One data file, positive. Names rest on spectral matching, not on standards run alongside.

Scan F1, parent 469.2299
70.067;452
86.098;59 (C5H12N+)
148.061;44 (C5H10NO4+)
197.129;101 (C10H17N2O2+)
227.103;61 (C10H15N2O4+)
245.113;999 (C10H17N2O5+)
322.176;61 (C16H24N3O4+ loss of C5H9NO4)
469.225;118 (C21H33N4O8+ precursor)
Call: C21H33N4O8+; most likely C21H32N4O8 as [M+H]+. No structure assigned. Estimated probability 0.99. Eluted at 555 s.
Structure candidates for C21H32N4O8 [M+H]+, most likely first: CCC(C)C(NC(=O)C1CCC(=O)N1)C(=O)N1CCCC1C(=O)NC(CCC(=O)O)C(=O)O (in silico) 0.14; not listed 0.86

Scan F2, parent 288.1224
77.039;202 (C6H5+)
79.056;346 (C6H7+)
103.055;788 (C8H7+ loss of C8H11NO4)
107.049;184 (C7H7O+ loss of C9H11NO3)
122.060;456 (C7H8NO+ loss of C9H10O3)
131.049;197 (C9H7O+ loss of C7H11NO3)
224.109;255
252.105;208
270.112;999 (C16H16NO3+ loss of H2O)
288.124;310 (C16H18NO4+ precursor)
Call: C16H18NO4+; most likely C16H17NO4 as [M+H]+. No structure assigned. Estimated probability 0.94. Eluted at 560 s.

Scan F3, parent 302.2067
69.072;151
70.067;93
75.057;126
84.050;45
86.098;850 (C5H12N+)
130.051;63 (C5H8NO3+ loss of C9H20N2O)
132.103;111 (C6H14NO2+ loss of C8H14N2O2)
142.103;44
143.118;999 (C7H15N2O+ loss of C7H13NO3)
171.117;63 (C13H15+ loss of CH13N3O4)
Call: C14H28N3O4+; most likely C14H27N3O4 as [M+H]+. No structure assigned. Estimated probability 0.97. Eluted at 562 s.
Structure candidates for C14H27N3O4 [M+H]+, most likely first: Gly-Ile-Ile, CCC(C)C(NC(=O)C(NC(=O)CN)C(C)CC)C(=O)O 0.17; Gly-Leu-Ile, CCC(C)C(NC(=O)C(CC(C)C)NC(=O)CN)C(=O)O 0.05; Gly-Ile-Leu, CCC(C)C(NC(=O)CN)C(=O)NC(CC(C)C)C(=O)O 0.04; not listed 0.74

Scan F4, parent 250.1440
121.066;245 (C8H9O+ loss of C6H11NO2)
127.055;179 (C10H7+ loss of C4H13NO3)
131.050;150 (C9H7O+ loss of C5H13NO2)
133.054;181
145.064;342
146.060;625 (C9H8NO+ loss of C5H12O2)
148.076;999 (C9H10NO+ loss of C5H10O2)
194.079;107
204.138;235 (C13H18NO+ loss of CH2O2)
250.144;353 (C14H20NO3+ precursor)
Call: Ion formula C14H20NO3+; adduct and structure open. Estimated probability 1.00. Eluted at 563 s.

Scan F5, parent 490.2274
234.085;115
262.079;113
263.060;24
280.091;133
347.169;227 (C15H24N4NaO4+ loss of C6H9NO3)
375.152;43 (C17H24N2NaO6+ loss of C4H9N3O)
375.173;35
393.175;177 (C16H26N4NaO6+ loss of C5H7NO)
473.175;27
490.227;999 (C21H33N5NaO7+ precursor)
Call: C21H33N5NaO7+; most likely C21H33N5O7 as [M+Na]+. No structure assigned. Estimated probability 0.93. Eluted at 563 s.
Structure candidates for C21H33N5O7 [M+Na]+, most likely first: CCC(C)C(NC(=O)C(CCC(N)=O)NC(=O)C1CCC(=O)N1)C(=O)N1CCCC1C(=O)O (in silico) 0.10; CC(C)CC(NC(=O)C(CCC(N)=O)NC(=O)C1CCC(=O)N1)C(=O)N1CCCC1C(=O)O (in silico) 0.06; not listed 0.84

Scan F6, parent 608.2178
145.028;190 (C9H5O2+)
177.055;999 (C10H9O3+)
195.065;40
309.098;970 (C15H17O7+)
405.117;30
441.138;144 (C20H25O11+ loss of C5H13NO5)
Call: C25H38NO16+; most likely C25H34O16 as [M+NH4]+. No structure assigned. Likely class: Cinnamic acids and derivatives. Estimated probability 0.99. Eluted at 564 s.
Structure candidates for C25H34O16 [M+NH4]+, most likely first: COc1cc(C=CC(=O)OCC2OC(OC3C(O)COC(OC(CO)C(O)C(O)C=O)C3O)C(O)C2O)ccc1O 0.05; COc1cc(C=CC(=O)OCC2OC(OC3C(O)COC(OC4COC(O)C(O)C4O)C3O)C(O)C2O)ccc1O 0.05; not listed 0.90

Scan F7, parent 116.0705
55.056;104
57.074;84
68.051;46 (C4H6N+ loss of CH4O2)
70.066;999 (C4H8N+ loss of CH2O2)
74.940;169
Call: Ion formula C5H10NO2+; adduct and structure open. Possibly formed in the source. Estimated probability 1.00. Eluted at 565 s.

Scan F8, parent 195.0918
89.040;52 (C7H5+ loss of C6H6N2)
115.056;291 (C9H7+ loss of C4H4N2)
140.049;267 (C10H6N+ loss of C3H5N)
141.071;52
142.063;55
166.063;70
167.067;271
169.076;75 (C11H9N2+ loss of C2H2)
193.076;76
195.091;999
Call: Ion formula C13H11N2+; adduct and structure open. Estimated probability 1.00. Eluted at 565 s.

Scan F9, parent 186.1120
55.057;61
69.072;397
84.047;112
85.030;75 (C4H5O2+ loss of C5H11NO)
86.097;999 (C5H12N+ loss of C4H4O3)
140.148;97
158.103;77
158.116;116
158.130;77
168.099;106
Call: C9H16NO3+; most likely C9H15NO3 as [M+H]+. No structure assigned. Estimated probability 0.91. Eluted at 567 s.

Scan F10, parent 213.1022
115.055;378 (C9H7+ loss of C4H6N2O)
140.050;344 (C10H6N+ loss of C3H7NO)
141.056;63
166.062;93
167.066;432
168.075;98
169.076;73 (C11H9N2+ loss of C2H4O)
193.077;152
195.092;999 (C13H11N2+ loss of H2O)
213.102;91 (C13H13N2O+ precursor)
Call: C13H13N2O+; most likely C13H12N2O as [M+H]+. No structure assigned. Estimated probability 1.00. Eluted at 567 s.
Structure candidates for C13H12N2O [M+H]+, most likely first: Cordysinin C, CC(O)c1nccc2c1[nH]c1ccccc12 0.49; 2-(9H-beta-Carbolin-1-yl)ethanol, OCCc1nccc2c1[nH]c1ccccc12 0.07; 2-(1H-perimidin-2-yl)ethanol, OCCC1=Nc2cccc3cccc(c23)N1 0.06; 1-(1H-perimidin-2-yl)ethanol, CC(O)C1=Nc2cccc3cccc(c23)N1 0.05; not listed 0.33

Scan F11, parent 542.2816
70.067;201
86.097;74 (C5H12N+)
199.109;83 (C9H15N2O3+)
217.118;999 (C9H17N2O4+)
244.130;64 (C10H18N3O4+)
245.133;34
524.273;137 (C24H38N5O8+ loss of H2O)
542.278;84 (C24H40N5O9+ precursor)
Call: C24H40N5O9+; most likely C24H39N5O9 as [M+H]+. No structure assigned. Estimated probability 0.95. Eluted at 568 s.

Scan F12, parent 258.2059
55.058;38
67.056;61
70.067;111
81.071;102
95.087;52 (C7H11+ loss of C7H17NO3)
222.185;473 (C14H24NO+ loss of 2 H2O)
240.196;999 (C14H26NO2+ loss of H2O)
258.208;633 (C14H28NO3+ precursor)
Call: C14H28NO3+; most likely C14H27NO3 as [M+H]+. No structure assigned. Estimated probability 0.98. Eluted at 570 s.
Structure candidates for C14H27NO3 [M+H]+, most likely first: CC1NC(CCCCCCCC(=O)O)CCC1O 0.46; not listed 0.54

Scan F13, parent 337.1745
56.053;38
69.072;145
76.039;79 (C2H6NO2+)
98.096;185 (C6H12N+)
120.083;38
121.062;41 (C3H9N2O3+)
144.103;999 (C7H14NO2+ loss of C10H11NO3)
217.095;119
337.177;74 (C17H25N2O5+ precursor)
Call: C17H25N2O5+; most likely C17H24N2O5 as [M+H]+. No structure assigned. Estimated probability 0.98. Eluted at 570 s.
Structure candidates for C17H24N2O5 [M+H]+, most likely first: CCC(C)C(NCC(=O)O)C(=O)NC(Cc1ccccc1)C(=O)O (in silico) 0.16; not listed 0.84

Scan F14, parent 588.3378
70.067;102
116.072;47 (C5H10NO2+)
136.077;126 (C8H10NO+)
213.124;999 (C10H17N2O3+)
235.144;183 (C13H19N2O2+)
263.138;176
326.203;62 (C11H28N5O6+)
376.224;50 (C20H30N3O4+)
570.132;98
588.339;101 (C30H46N5O7+ precursor)
Call: C30H46N5O7+; most likely C30H45N5O7 as [M+H]+. No structure assigned. Estimated probability 0.98. Eluted at 570 s.
Structure candidates for C30H45N5O7 [M+H]+, most likely first: CCC(C)C(NC(=O)C(NC(=O)C(N)Cc1ccc(O)cc1)C(C)C)C(=O)N1CCCC1C(=O)N1CCCC1C(=O)O (in silico) 0.14; CC(C)CC(NC(=O)C(NC(=O)C(N)Cc1ccc(O)cc1)C(C)C)C(=O)N1CCCC1C(=O)N1CCCC1C(=O)O (in silico) 0.07; not listed 0.79

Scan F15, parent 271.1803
70.067;50
77.041;143
91.056;101 (C7H7+ loss of C10H16N2O)
93.070;69 (C7H9+ loss of C10H14N2O)
103.056;111
109.077;32
110.086;36
121.065;275 (C8H9O+ loss of C9H14N2)
151.123;826 (C9H15N2+ loss of C8H8O)
271.181;999 (C17H23N2O+ precursor)
Call: Ion formula C17H23N2O+; adduct and structure open. Estimated probability 0.99. Eluted at 572 s.

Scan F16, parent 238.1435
55.058;37
77.040;108
79.055;44 (C6H7+ loss of C7H13NO3)
91.056;61
93.071;53 (C7H9+ loss of C6H11NO3)
103.055;346 (C8H7+ loss of C5H13NO3)
120.081;999 (C8H10N+ loss of C5H10O3)
131.047;31
166.086;67 (C9H12NO2+ loss of C4H8O)
Call: Ion formula C13H20NO3+; adduct and structure open. Estimated probability 1.00. Eluted at 573 s.

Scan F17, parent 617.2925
70.068;103
166.087;69 (C9H12NO2+)
198.126;73
209.093;61 (C10H13N2O3+)
226.117;320
263.142;183
355.161;595 (C15H23N4O6+)
374.172;65 (C19H24N3O5+)
392.182;98 (C19H26N3O6+)
617.294;999 (C29H41N6O9+ precursor)
Call: C29H41N6O9+; most likely C29H40N6O9 as [M+H]+. No structure assigned. Estimated probability 0.97. Eluted at 573 s.
Structure candidates for C29H40N6O9 [M+H]+, most likely first: NC(=O)CCC(NC(=O)C1CCCN1)C(=O)NC(CCC(=O)O)C(=O)N1CCCC1C(=O)NC(Cc1ccccc1)C(=O)O (in silico) 0.17; not listed 0.83

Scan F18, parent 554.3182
70.068;219
169.135;500 (C9H17N2O+)
183.149;73 (C10H19N2O+)
197.129;461 (C10H17N2O2+)
211.145;102 (C11H19N2O2+)
245.114;949 (C10H17N2O5+)
310.213;365 (C16H28N3O3+)
344.187;46 (C20H26NO4+)
358.198;269 (C16H28N3O6+ loss of C10H16N2O2)
554.320;999 (C26H44N5O8+ precursor)
Call: C26H44N5O8+; most likely C26H43N5O8 as [M+H]+. No structure assigned. Likely class: Polypeptides. Estimated probability 0.99. Eluted at 575 s.

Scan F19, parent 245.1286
128.061;171
143.079;180
154.066;312 (C11H8N+ loss of C3H9NO2)
155.073;170 (C11H9N+•)
167.071;447
168.080;999 (C12H10N+ loss of C2H7NO2)
170.096;987 (C12H12N+ loss of C2H5NO2)
182.095;215
216.101;229
228.102;212 (C14H14NO2+ loss of NH3)
Call: C14H17N2O2+; most likely C14H16N2O2 as [M+H]+. No structure assigned. Estimated probability 0.97. Eluted at 576 s.
Structure candidates for C14H16N2O2 [M+H]+, most likely first: O=C(O)CCC1NCCc2c1[nH]c1ccccc21 0.49; not listed 0.51

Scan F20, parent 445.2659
72.084;89
86.097;449 (C5H12N+)
142.086;167 (C7H12NO2+)
169.101;93 (C13H13+)
185.168;123
187.108;999 (C8H15N2O3+)
215.102;686 (C9H15N2O4+)
231.172;541 (C11H23N2O3+)
328.189;282
445.271;119 (C20H37N4O7+ precursor)
Call: C20H37N4O7+; most likely C20H36N4O7 as [M+H]+. No structure assigned. Estimated probability 0.98. Eluted at 578 s.

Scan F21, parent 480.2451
70.067;165
84.045;51 (C4H6NO+)
129.067;48 (C5H9N2O2+)
144.101;453 (C7H14NO2+)
167.081;45 (C8H11N2O2+)
240.096;76
241.155;999 (C12H21N2O3+)
Call: Ion formula C22H34N5O7+; adduct and structure open. Estimated probability 0.94. Eluted at 579 s.

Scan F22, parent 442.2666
72.083;245
86.096;103 (C5H12N+)
169.096;197 (C6H11N5O+•)
177.055;115 (C10H9O3+)
197.094;179 (C9H13N2O3+)
214.118;999 (C9H16N3O3+)
228.136;165 (C10H18N3O3+)
229.151;114
327.209;233 (C18H25N5O+•)
424.171;104
Call: C20H36N5O6+; most likely C20H35N5O6 as [M+H]+. No structure assigned. Estimated probability 0.96. Eluted at 580 s.

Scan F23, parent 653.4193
225.119;119 (C6H17N4O5+)
327.152;33
337.138;50
338.204;999
Call: C30H58N6NaO8+; most likely C15H29N3O4 as [2M+Na]+. No structure assigned. This ion alone may not settle the call. Estimated probability 0.93. Eluted at 581 s.

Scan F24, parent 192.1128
51.028;140
77.040;439 (C6H5+ loss of C4H9N3O)
91.050;187
91.057;70
93.066;259
103.054;815 (C8H7+ loss of C2H7N3O)
119.067;53
120.081;999 (C8H10N+ loss of C2H4N2O)
146.101;89
Call: C10H14N3O+; most likely C10H13N3O as [M+H]+. No structure assigned. Estimated probability 0.92. Eluted at 586 s.
Structure candidates for C10H13N3O [M+H]+, most likely first: 2-benzyl-1-nitrosoimidazolidine, O=NN1CCNC1Cc1ccccc1 0.22; not listed 0.78

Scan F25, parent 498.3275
72.082;140
86.096;206 (C5H12N+)
116.070;248 (C5H10NO2+)
185.165;724 (C10H21N2O+)
187.107;222
213.161;999 (C11H21N2O2+)
284.200;162
312.226;710 (C11H30N5O5+ loss of C13H14O)
355.269;190 (C18H35N4O3+ loss of C6H9NO3)
383.267;561 (C19H35N4O4+ loss of C5H9NO2)
Call: C24H44N5O6+; most likely C24H43N5O6 as [M+H]+. No structure assigned. Likely class: Polypeptides. Estimated probability 0.99. Eluted at 587 s.

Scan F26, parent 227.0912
77.040;54 (C6H5+ loss of C5H10O5)
78.048;107
106.041;46
107.049;62 (C7H7O+ loss of C4H8O4)
122.037;38
123.044;224 (C7H7O2+ loss of C4H8O3)
149.061;70 (C9H9O2+ loss of C2H6O3)
151.039;90 (C8H7O3+ loss of C3H8O2)
152.046;38
167.071;999 (C9H11O3+ loss of C2H4O2)
Call: Ion formula C11H15O5+; adduct and structure open. Estimated probability 1.00. Eluted at 588 s.

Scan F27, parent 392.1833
104.055;346
149.022;311
150.027;256
170.066;300 (C4H12NO6+)
188.075;718 (C8H14NO2S+)
229.152;279
233.095;999 (C9H17N2O3S+ loss of C7H13NO3)
243.132;584
249.160;547 (C14H21N2O2+ loss of C2H9NO4S)
261.091;509 (C10H17N2O4S+ loss of C6H13NO2)
Call: C16H30N3O6S+; most likely C16H29N3O6S as [M+H]+. No structure assigned. Estimated probability 0.94. Eluted at 588 s.
Structure candidates for C16H29N3O6S [M+H]+, most likely first: Met-Glu-Leu, CSCCC(N)C(=O)NC(CCC(=O)O)C(=O)NC(CC(C)C)C(=O)O 0.08; Met-Glu-Ile, CCC(C)C(NC(=O)C(CCC(=O)O)NC(=O)C(N)CCSC)C(=O)O 0.06; not listed 0.86

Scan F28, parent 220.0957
70.063;49
77.040;143 (C6H5+ loss of C6H9NO3)
78.047;130 (C6H6+•)
91.054;56 (C7H7+ loss of C5H7NO3)
103.057;315
105.065;61
120.082;999 (C8H10N+ loss of C4H4O3)
128.057;251
134.056;68
172.008;77
Call: Ion formula C12H14NO3+; adduct and structure open. This ion alone may not settle the call. Estimated probability 0.91. Eluted at 589 s.

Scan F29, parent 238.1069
77.041;132
91.055;54 (C7H7+ benzyl/tropylium)
93.071;47 (C7H9+ (*Cc1ccccc1))
103.056;336 (C8H7+ loss of C4H9NO4)
120.082;999 (C8H10N+ phenylalanine immonium)
166.089;40
192.103;114 (C11H14NO2+ loss of CH2O2)
Call: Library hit: N-lactoyl-phenylalanine; C12H15NO4; [M+H]+; CC(O)C(=O)NC(Cc1ccccc1)C(=O)O. Eluted at 589 s.

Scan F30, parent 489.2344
70.067;404
181.094;119 (C4H13N4O4+)
199.106;274
217.132;188
227.103;447 (C10H15N2O4+)
245.121;411 (C18H15N+•)
263.139;616 (C14H19N2O3+)
342.169;176
374.168;297
489.232;999 (C24H33N4O7+ precursor)
Call: Ion formula C24H33N4O7+; adduct and structure open. Likely class: Polypeptides. Estimated probability 1.00. Eluted at 591 s.

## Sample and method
Source given for the study: vinegar
Acquired on: Agilent 5977B,  TripleTOF5600
Material: commercial vinegar
Project: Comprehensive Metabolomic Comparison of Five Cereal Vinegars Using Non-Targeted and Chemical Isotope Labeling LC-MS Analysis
Keywords: GC-MS, LC-MS
Accession: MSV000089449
